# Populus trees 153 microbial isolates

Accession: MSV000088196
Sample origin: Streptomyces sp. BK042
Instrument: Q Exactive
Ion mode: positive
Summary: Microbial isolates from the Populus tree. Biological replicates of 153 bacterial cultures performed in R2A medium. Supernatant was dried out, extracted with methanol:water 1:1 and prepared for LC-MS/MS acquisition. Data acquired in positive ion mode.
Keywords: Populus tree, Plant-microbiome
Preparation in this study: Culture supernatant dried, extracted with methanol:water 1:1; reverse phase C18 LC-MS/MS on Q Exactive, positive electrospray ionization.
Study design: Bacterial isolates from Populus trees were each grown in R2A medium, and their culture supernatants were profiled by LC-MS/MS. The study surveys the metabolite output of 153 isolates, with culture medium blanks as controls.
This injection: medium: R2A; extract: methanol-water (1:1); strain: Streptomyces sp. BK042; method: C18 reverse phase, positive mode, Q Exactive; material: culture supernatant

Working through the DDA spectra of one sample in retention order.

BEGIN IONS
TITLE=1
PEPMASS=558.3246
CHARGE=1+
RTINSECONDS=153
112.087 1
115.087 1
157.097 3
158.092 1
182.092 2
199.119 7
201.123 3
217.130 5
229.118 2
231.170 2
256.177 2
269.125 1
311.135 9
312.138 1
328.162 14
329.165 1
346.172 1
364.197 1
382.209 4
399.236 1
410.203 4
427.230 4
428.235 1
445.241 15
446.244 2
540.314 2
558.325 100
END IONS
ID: Ion C24H44N7O8+, likely [M+H]+ of C24H43N7O8; structure open.
Assigned peaks: m/z 112.087 C5H10N3+ | m/z 115.087 C5H11N2O+ | m/z 157.097 C7H13N2O2+ | m/z 158.092 C6H12N3O2+ | m/z 182.092 C8H12N3O2+ | m/z 199.119 C8H15N4O2+ | m/z 201.123 C9H17N2O3+ | m/z 217.130 C8H17N4O3+ | m/z 229.118 C10H17N2O4+ | m/z 231.170 C11H23N2O3+ | m/z 256.177 C11H22N5O2+ | m/z 269.125 C11H17N4O4+ | m/z 311.135 C13H19N4O5+ | m/z 328.162 C13H22N5O5+ | m/z 346.172 C13H24N5O6+ | m/z 382.209 C17H28N5O5+ | m/z 399.236 C17H31N6O5+ | m/z 410.203 C18H28N5O6+ | m/z 427.230 C18H31N6O6+ | m/z 445.241 C18H33N6O7+ | m/z 540.314 C24H42N7O7+ loss of H2O | m/z 558.325 C24H44N7O8+ precursor

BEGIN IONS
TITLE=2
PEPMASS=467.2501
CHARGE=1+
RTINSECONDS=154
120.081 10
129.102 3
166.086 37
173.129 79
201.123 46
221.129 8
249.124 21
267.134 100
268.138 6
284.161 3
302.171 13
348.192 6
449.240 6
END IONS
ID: Ion C22H35N4O7+, likely [M+H]+ of C22H34N4O7; structure open.
Assigned peaks: m/z 120.081 C8H10N+ | m/z 166.086 C9H12NO2+ | m/z 173.129 C8H17N2O2+ | m/z 201.123 C9H17N2O3+ | m/z 221.129 C12H17N2O2+ | m/z 249.124 C13H17N2O3+ | m/z 267.134 C13H19N2O4+ | m/z 302.171 C13H24N3O5+ | m/z 348.192 C18H26N3O4+ | m/z 449.240 C22H33N4O6+ loss of H2O

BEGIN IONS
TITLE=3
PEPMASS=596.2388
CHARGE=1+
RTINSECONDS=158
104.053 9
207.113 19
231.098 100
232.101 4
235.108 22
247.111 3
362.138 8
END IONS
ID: Ion C26H38N5O9S+, likely [M+H]+ of C26H37N5O9S; structure open.
Assigned peaks: m/z 104.053 C4H10NS+ | m/z 207.113 C11H15N2O2+ | m/z 231.098 C9H15N2O5+ | m/z 235.108 C12H15N2O3+ | m/z 362.138 C14H24N3O6S+

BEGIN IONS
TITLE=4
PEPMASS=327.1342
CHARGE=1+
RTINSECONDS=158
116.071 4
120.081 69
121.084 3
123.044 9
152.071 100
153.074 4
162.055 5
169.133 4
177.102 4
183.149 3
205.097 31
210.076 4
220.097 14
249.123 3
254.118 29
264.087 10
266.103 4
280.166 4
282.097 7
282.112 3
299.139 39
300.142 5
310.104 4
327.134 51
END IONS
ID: Ion C18H19N2O4+, likely [M+H]+ of C18H18N2O4; structure open.
Ranked candidates for C18H18N2O4 [M+H]+: O=C1NC(Cc2ccc(O)c(O)c2)C(=O)NC1Cc1ccccc1 0.43 | not listed 0.57
Assigned peaks: m/z 116.071 C5H10NO2+ | m/z 120.081 C8H10N+ | m/z 123.044 C7H7O2+ | m/z 152.071 C8H10NO2+ | m/z 162.055 C9H8NO2+ | m/z 177.102 C10H13N2O+ | m/z 205.097 C11H13N2O2+ | m/z 220.097 C12H14NO3+ | m/z 254.118 C16H16NO2+ loss of C2H3NO2 | m/z 299.139 C17H19N2O3+ loss of CO | m/z 327.134 C18H19N2O4+ precursor

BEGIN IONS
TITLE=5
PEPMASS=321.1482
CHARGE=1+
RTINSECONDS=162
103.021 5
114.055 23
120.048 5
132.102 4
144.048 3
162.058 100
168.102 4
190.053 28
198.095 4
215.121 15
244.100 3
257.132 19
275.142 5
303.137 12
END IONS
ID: The ion is C13H25N2O5S+.
Assigned peaks: m/z 103.021 C4H7OS+ | m/z 114.055 C5H8NO2+ | m/z 120.048 C4H10NOS+ | m/z 162.058 C6H12NO2S+ | m/z 190.053 C7H12NO3S+ | m/z 198.095 C10H16NOS+ | m/z 215.121 C10H19N2OS+ | m/z 257.132 C12H21N2O2S+ loss of CH2O2 + H2O | m/z 275.142 C12H23N2O3S+ loss of CH2O2 | m/z 303.137 C13H23N2O4S+ loss of H2O

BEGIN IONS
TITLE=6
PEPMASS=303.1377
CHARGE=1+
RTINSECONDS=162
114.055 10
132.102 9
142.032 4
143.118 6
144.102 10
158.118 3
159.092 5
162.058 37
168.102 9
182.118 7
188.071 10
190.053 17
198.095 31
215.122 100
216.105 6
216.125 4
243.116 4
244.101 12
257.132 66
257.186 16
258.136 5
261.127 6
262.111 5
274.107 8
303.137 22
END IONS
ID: The ion is C13H23N2O4S+.
Assigned peaks: m/z 114.055 C5H8NO2+ | m/z 132.102 C6H14NO2+ | m/z 143.118 C7H15N2O+ | m/z 144.102 C7H14NO2+ | m/z 159.092 C10H11N2+ | m/z 162.058 C6H12NO2S+ | m/z 168.102 C9H14NO2+ | m/z 182.118 C10H16NO2+ | m/z 188.071 C11H10NO2+ | m/z 190.053 C7H12NO3S+ | m/z 198.095 C10H16NOS+ | m/z 215.122 C10H19N2OS+ loss of C3H4O3 | m/z 216.105 C10H18NO2S+ loss of C3H5NO2 | m/z 244.101 C11H18NO3S+ loss of C2H5NO | m/z 257.132 C12H21N2O2S+ loss of CH2O2 | m/z 261.127 C11H21N2O3S+ loss of C2H2O | m/z 262.111 C11H20NO4S+ loss of C2H3N | m/z 303.137 C13H23N2O4S+ precursor

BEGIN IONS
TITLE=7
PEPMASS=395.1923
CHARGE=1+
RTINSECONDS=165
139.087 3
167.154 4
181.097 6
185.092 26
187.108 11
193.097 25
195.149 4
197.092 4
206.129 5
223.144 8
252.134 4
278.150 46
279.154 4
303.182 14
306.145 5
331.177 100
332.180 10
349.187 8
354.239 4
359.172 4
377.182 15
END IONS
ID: Ion C18H27N4O6+, likely [M+H]+ of C18H26N4O6; structure open.
Assigned peaks: m/z 181.097 C9H13N2O2+ | m/z 185.092 C8H13N2O3+ | m/z 187.108 C8H15N2O3+ | m/z 193.097 C10H13N2O2+ | m/z 195.149 C11H19N2O+ | m/z 197.092 C9H13N2O3+ | m/z 206.129 C11H16N3O+ | m/z 223.144 C12H19N2O2+ | m/z 278.150 C14H20N3O3+ | m/z 306.145 C15H20N3O4+ loss of C3H7NO2 | m/z 331.177 C17H23N4O3+ loss of CH2O2 + H2O | m/z 349.187 C17H25N4O4+ loss of CH2O2 | m/z 377.182 C18H25N4O5+ loss of H2O

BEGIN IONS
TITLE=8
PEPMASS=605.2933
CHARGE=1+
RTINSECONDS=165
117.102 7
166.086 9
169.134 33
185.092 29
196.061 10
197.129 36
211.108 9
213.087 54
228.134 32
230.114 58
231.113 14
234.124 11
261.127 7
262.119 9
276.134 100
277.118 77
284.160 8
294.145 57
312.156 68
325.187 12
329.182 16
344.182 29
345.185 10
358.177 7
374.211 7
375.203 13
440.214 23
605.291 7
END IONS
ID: Ion C28H41N6O9+, likely [M+H]+ of C28H40N6O9; structure open.
Ranked candidates for C28H40N6O9 [M+H]+: CC(C)C(NC(=O)C1CCCN1C(=O)C(N)CC(=O)O)C(=O)NC(CCC(N)=O)C(=O)NC(Cc1ccccc1)C(=O)O (in silico) 0.10 | not listed 0.90
Assigned peaks: m/z 117.102 C5H13N2O+ | m/z 166.086 C9H12NO2+ | m/z 169.134 C9H17N2O+ | m/z 185.092 C8H13N2O3+ | m/z 196.061 C9H10NO4+ | m/z 197.129 C10H17N2O2+ | m/z 211.108 C10H15N2O3+ | m/z 213.087 C9H13N2O4+ | m/z 228.134 C10H18N3O3+ | m/z 230.114 C9H16N3O4+ | m/z 231.113 C13H15N2O2+ | m/z 234.124 C12H16N3O2+ | m/z 261.127 C19H17O+ | m/z 262.119 C13H16N3O3+ | m/z 276.134 C14H18N3O3+ | m/z 277.118 C14H17N2O4+ | m/z 284.160 C13H22N3O4+ | m/z 294.145 C14H20N3O4+ | m/z 312.156 C14H22N3O5+ | m/z 344.182 C15H26N3O6+ | m/z 358.177 C19H24N3O4+ | m/z 440.214 C19H30N5O7+ | m/z 605.291 C28H41N6O9+ precursor

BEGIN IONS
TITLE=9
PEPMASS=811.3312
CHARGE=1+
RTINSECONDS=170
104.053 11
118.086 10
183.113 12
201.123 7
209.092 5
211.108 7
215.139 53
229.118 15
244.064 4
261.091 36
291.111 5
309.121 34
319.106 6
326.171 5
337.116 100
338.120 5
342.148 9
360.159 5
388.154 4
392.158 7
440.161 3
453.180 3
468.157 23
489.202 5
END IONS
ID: Unassigned.

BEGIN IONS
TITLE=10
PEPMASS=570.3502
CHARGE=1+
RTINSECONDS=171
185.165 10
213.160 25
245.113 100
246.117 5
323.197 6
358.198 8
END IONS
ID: Ion C27H48N5O8+, likely [M+H]+ of C27H47N5O8; structure open. Likely class: Polypeptides.
Assigned peaks: m/z 185.165 C10H21N2O+ | m/z 213.160 C11H21N2O2+ | m/z 245.113 C10H17N2O5+ | m/z 323.197 C17H27N2O4+ | m/z 358.198 C16H28N3O6+

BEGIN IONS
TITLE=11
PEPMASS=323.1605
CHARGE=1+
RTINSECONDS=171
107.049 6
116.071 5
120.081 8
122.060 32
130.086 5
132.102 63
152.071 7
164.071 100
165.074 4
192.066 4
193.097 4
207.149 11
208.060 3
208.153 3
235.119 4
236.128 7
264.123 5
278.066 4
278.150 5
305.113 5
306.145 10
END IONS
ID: Ion C16H23N2O5+, likely [M+H]+ of C16H22N2O5; structure open.
Assigned peaks: m/z 107.049 C7H7O+ | m/z 116.071 C5H10NO2+ | m/z 120.081 C8H10N+ | m/z 122.060 C7H8NO+ | m/z 130.086 C6H12NO2+ | m/z 132.102 C6H14NO2+ | m/z 152.071 C8H10NO2+ | m/z 164.071 C9H10NO2+ | m/z 207.149 C12H19N2O+ | m/z 236.128 C13H18NO3+ loss of C3H5NO2 | m/z 264.123 C14H18NO4+ loss of C2H5NO

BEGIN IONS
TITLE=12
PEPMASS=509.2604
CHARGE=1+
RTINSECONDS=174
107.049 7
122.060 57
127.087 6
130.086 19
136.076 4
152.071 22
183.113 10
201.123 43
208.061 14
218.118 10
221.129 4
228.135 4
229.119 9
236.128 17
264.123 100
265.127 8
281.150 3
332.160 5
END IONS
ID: Ion C24H37N4O8+, likely [M+H]+ of C24H36N4O8; structure open.
Assigned peaks: m/z 107.049 C7H7O+ | m/z 122.060 C7H8NO+ | m/z 127.087 C6H11N2O+ | m/z 130.086 C6H12NO2+ | m/z 152.071 C8H10NO2+ | m/z 183.113 C9H15N2O2+ | m/z 201.123 C9H17N2O3+ | m/z 208.061 C10H10NO4+ | m/z 218.118 C13H16NO2+ | m/z 221.129 C12H17N2O2+ | m/z 228.135 C10H18N3O3+ | m/z 229.119 C10H17N2O4+ | m/z 236.128 C13H18NO3+ | m/z 264.123 C14H18NO4+ | m/z 332.160 C17H22N3O4+
